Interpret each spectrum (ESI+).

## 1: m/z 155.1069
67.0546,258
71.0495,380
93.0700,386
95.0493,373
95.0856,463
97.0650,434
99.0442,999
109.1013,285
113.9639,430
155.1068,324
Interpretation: Ion formula C9H15O2+; adduct and structure open. Possibly formed in the source. Estimated probability 1.00. Elutes at 1.7 min.
Fragment ions: 67.0546 C5H7+ (loss of C4H8O2); 71.0495 C4H7O+ (loss of C5H8O); 93.0700 C7H9+ (loss of C2H6O2); 95.0493 C6H7O+ (loss of C3H8O); 95.0856 C7H11+ (loss of C2H4O2); 97.0650 C6H9O+ (loss of C3H6O); 99.0442 C5H7O2+ (loss of C4H8); 109.1013 C8H13+ (loss of CH2O2); 155.1068 C9H15O2+ (precursor)

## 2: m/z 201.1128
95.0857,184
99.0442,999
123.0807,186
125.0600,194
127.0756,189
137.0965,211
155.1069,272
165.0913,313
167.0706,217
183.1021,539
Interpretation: Ion formula C10H17O4+; adduct and structure open. Estimated probability 1.00. Elutes at 1.9 min.
Fragment ions: 95.0857 C7H11+; 99.0442 C5H7O2+; 123.0807 C8H11O+ (loss of C2H6O3); 125.0600 C7H9O2+ (loss of C3H8O2); 127.0756 C7H11O2+ (loss of C3H6O2); 137.0965 C9H13O+ (loss of CH2O2 + H2O); 155.1069 C9H15O2+ (loss of CH2O2); 165.0913 C10H13O2+ (loss of 2 H2O); 167.0706 C9H11O3+ (loss of CH6O); 183.1021 C10H15O3+ (loss of H2O)

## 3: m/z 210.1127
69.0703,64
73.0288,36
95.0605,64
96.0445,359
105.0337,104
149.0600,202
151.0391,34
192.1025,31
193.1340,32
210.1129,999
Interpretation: Ion formula C11H16NO3+; adduct and structure open. Estimated probability 0.98. Elutes at 1.7 min.
Fragment ions: 69.0703 C5H9+; 73.0288 C3H5O2+; 96.0445 C5H6NO+; 105.0337 C7H5O+; 149.0600 C9H9O2+ (loss of C2H7NO); 151.0391 C8H7O3+ (loss of C3H9N); 192.1025 C11H14NO2+ (loss of H2O); 210.1129 C11H16NO3+ (precursor)

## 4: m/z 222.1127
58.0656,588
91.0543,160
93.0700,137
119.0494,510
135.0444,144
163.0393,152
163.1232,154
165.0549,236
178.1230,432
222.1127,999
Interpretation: Ion formula C12H16NO3+; adduct and structure open. Estimated probability 1.00. Elutes at 2.0 min.
Fragment ions: 58.0656 C3H8N+; 91.0543 C7H7+; 93.0700 C7H9+; 119.0494 C8H7O+; 135.0444 C8H7O2+ (loss of C4H9NO); 163.0393 C9H7O3+ (loss of C3H9N); 165.0549 C9H9O3+ (loss of C3H7N); 178.1230 C11H16NO+ (loss of CO2); 222.1127 C12H16NO3+ (precursor)

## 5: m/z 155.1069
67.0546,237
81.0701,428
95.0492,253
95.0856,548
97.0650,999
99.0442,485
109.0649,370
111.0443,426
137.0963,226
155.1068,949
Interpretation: Ion formula C9H15O2+; adduct and structure open. Estimated probability 1.00. Elutes at 1.6 min.
Fragment ions: 67.0546 C5H7+ (loss of C4H8O2); 81.0701 C6H9+ (loss of C3H6O2); 95.0492 C6H7O+ (loss of C3H8O); 95.0856 C7H11+ (loss of C2H4O2); 97.0650 C6H9O+ (loss of C3H6O); 99.0442 C5H7O2+ (loss of C4H8); 109.0649 C7H9O+ (loss of C2H6O); 111.0443 C6H7O2+ (loss of C3H8); 137.0963 C9H13O+ (loss of H2O); 155.1068 C9H15O2+ (precursor)

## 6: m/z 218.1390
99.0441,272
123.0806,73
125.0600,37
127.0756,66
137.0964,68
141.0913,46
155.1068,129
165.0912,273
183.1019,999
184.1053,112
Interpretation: C10H20NO4+; most likely C10H16O4 as [M+NH4]+. No structure assigned. Estimated probability 0.99. Elutes at 1.8 min.
Chance of each structure for C10H16O4 [M+NH4]+: 6,9-dioxo-decanoic acid, CC(=O)CCC(=O)CCCCC(=O)O 18%; other 82%
Fragment ions: 99.0441 C5H7O2+; 123.0806 C8H11O+ (loss of C2H9NO3); 127.0756 C7H11O2+ (loss of C3H9NO2); 137.0964 C9H13O+ (loss of CH7NO3); 141.0913 C8H13O2+ (loss of C2H7NO2); 155.1068 C9H15O2+ (loss of CH5NO2); 165.0912 C10H13O2+ (loss of 2 H2O + NH3); 183.1019 C10H15O3+ (loss of H2O + NH3)

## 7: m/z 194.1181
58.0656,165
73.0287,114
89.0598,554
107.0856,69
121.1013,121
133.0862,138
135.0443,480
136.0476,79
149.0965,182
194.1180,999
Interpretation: Ion formula C11H16NO2+; adduct and structure open. Estimated probability 0.99. Elutes at 1.6 min.
Fragment ions: 73.0287 C3H5O2+; 107.0856 C8H11+ (loss of C3H5NO2); 121.1013 C9H13+ (loss of C2H3NO2); 135.0443 C8H7O2+ (loss of C3H9N); 149.0965 C10H13O+ (loss of CH3NO); 194.1180 C11H16NO2+ (precursor)

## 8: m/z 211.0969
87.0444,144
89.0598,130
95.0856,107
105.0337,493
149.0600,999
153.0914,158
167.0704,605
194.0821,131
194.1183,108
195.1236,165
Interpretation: C11H15O4+; most likely C11H14O4 as [M+H]+. No structure assigned. Estimated probability 0.94. Elutes at 1.9 min.
Chance of each structure for C11H14O4 [M+H]+: 2-(2-Hydroxyethoxy)ethyl benzoate, O=C(OCCOCCO)c1ccccc1 35%; [(2S,3R)-3,4-dihydroxybutan-2-yl] benzoate, CC(OC(=O)c1ccccc1)C(O)CO 3%; other 62%
Fragment ions: 87.0444 C4H7O2+; 89.0598 C4H9O2+; 95.0856 C7H11+; 105.0337 C7H5O+; 149.0600 C9H9O2+ (loss of C2H6O2); 153.0914 C9H13O2+ (loss of C2H2O2); 167.0704 C9H11O3+ (loss of C2H4O)

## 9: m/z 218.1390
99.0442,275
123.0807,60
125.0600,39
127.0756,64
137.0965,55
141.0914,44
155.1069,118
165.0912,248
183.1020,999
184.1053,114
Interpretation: C10H20NO4+; most likely C10H16O4 as [M+NH4]+. No structure assigned. Estimated probability 0.99. Elutes at 1.7 min.
Chance of each structure for C10H16O4 [M+NH4]+: 6,9-dioxo-decanoic acid, CC(=O)CCC(=O)CCCCC(=O)O 18%; other 82%
Fragment ions: 99.0442 C5H7O2+; 123.0807 C8H11O+ (loss of C2H9NO3); 127.0756 C7H11O2+ (loss of C3H9NO2); 137.0965 C9H13O+ (loss of CH7NO3); 141.0914 C8H13O2+ (loss of C2H7NO2); 155.1069 C9H15O2+ (loss of CH5NO2); 165.0912 C10H13O2+ (loss of 2 H2O + NH3); 183.1020 C10H15O3+ (loss of H2O + NH3)

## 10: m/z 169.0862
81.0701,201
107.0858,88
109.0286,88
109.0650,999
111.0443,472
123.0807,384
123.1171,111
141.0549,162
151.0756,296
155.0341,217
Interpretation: Ion formula C9H13O3+; adduct and structure open. Estimated probability 1.00. Elutes at 2.0 min.
Fragment ions: 81.0701 C6H9+ (loss of C3H4O3); 107.0858 C8H11+ (loss of CH2O3); 109.0286 C6H5O2+ (loss of C3H8O); 109.0650 C7H9O+ (loss of C2H4O2); 111.0443 C6H7O2+ (loss of C3H6O); 123.0807 C8H11O+ (loss of CH2O2); 141.0549 C7H9O3+ (loss of C2H4); 151.0756 C9H11O2+ (loss of H2O)

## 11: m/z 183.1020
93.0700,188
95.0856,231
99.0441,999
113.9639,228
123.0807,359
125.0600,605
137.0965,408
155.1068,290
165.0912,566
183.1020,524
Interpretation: Ion formula C10H15O3+; adduct and structure open. Estimated probability 1.00. Elutes at 1.7 min.
Fragment ions: 93.0700 C7H9+ (loss of C3H6O3); 95.0856 C7H11+ (loss of C3H4O3); 99.0441 C5H7O2+ (loss of C5H8O); 123.0807 C8H11O+ (loss of C2H4O2); 125.0600 C7H9O2+ (loss of C3H6O); 137.0965 C9H13O+ (loss of CH2O2); 155.1068 C9H15O2+ (loss of CO); 165.0912 C10H13O2+ (loss of H2O); 183.1020 C10H15O3+ (precursor)

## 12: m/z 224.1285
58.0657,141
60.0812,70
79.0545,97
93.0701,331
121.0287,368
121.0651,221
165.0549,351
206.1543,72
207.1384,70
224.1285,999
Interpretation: Ion formula C12H18NO3+; adduct and structure open. Estimated probability 0.91. Elutes at 1.9 min.
Fragment ions: 58.0657 C3H8N+; 60.0812 C3H10N+; 79.0545 C6H7+; 93.0701 C7H9+; 121.0287 C7H5O2+; 121.0651 C8H9O+; 165.0549 C9H9O3+ (loss of C3H9N); 224.1285 C12H18NO3+ (precursor)

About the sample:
Species: Homo sapiens
Mass spectrometer: Q Exactive
Study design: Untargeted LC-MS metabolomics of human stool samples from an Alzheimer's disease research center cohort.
Material: stool
Dataset: U19 Stanford ADRC Samples
